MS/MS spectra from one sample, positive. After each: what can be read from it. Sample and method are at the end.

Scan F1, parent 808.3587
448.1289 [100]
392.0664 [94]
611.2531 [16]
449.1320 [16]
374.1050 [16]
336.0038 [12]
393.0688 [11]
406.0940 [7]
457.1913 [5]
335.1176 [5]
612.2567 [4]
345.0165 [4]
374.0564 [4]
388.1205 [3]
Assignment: Unassigned. Retention 5.8 min.

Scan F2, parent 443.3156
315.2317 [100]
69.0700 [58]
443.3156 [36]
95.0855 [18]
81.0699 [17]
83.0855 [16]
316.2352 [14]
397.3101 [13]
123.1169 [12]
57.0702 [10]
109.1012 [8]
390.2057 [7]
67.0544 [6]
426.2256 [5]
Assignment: Composition C28H43O4+; not identified further. (p = 0.92). Retention 5.8 min.
Peak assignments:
  57.0702 = C4H9+
  67.0544 = C5H7+
  69.0700 = C5H9+
  81.0699 = C6H9+
  83.0855 = C6H11+
  95.0855 = C7H11+
  109.1012 = C8H13+
  123.1169 = C9H15+
  315.2317 = C21H31O2+
  397.3101 = C27H41O2+ loss of CH2O2
  443.3156 = C28H43O4+ precursor

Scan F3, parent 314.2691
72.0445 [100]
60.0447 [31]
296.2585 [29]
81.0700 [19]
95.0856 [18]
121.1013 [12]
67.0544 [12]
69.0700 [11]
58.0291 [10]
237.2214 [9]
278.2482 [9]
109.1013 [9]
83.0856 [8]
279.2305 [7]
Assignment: Composition C18H36NO3+; not identified further. (p = 0.99). Retention 5.8 min.
Peak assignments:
  58.0291 = C2H4NO+
  60.0447 = C2H6NO+
  67.0544 = C5H7+
  69.0700 = C5H9+
  72.0445 = C3H6NO+
  81.0700 = C6H9+
  83.0856 = C6H11+
  95.0856 = C7H11+
  109.1013 = C8H13+
  237.2214 = C16H29O+ loss of C2H7NO2
  278.2482 = C18H32NO+ loss of 2 H2O
  296.2585 = C18H34NO2+ loss of H2O

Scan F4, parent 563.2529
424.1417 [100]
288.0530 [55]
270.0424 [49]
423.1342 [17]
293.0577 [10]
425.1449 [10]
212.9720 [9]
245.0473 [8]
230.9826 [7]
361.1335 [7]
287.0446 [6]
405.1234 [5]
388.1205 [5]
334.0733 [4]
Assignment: No annotation. Retention 5.8 min.

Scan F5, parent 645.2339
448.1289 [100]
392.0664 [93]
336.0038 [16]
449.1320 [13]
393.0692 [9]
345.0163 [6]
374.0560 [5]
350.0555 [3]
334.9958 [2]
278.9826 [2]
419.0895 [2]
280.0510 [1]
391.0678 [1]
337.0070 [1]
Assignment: No annotation. Retention 5.8 min.

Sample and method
Sample origin: Alternaria
MS platform: Q Exactive
Material: fungal culture extract
Method: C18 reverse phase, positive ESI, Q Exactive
Extract: ethyl acetate
Time: 3 weeks
Project: Chemical and Genetic Fungal Diversity
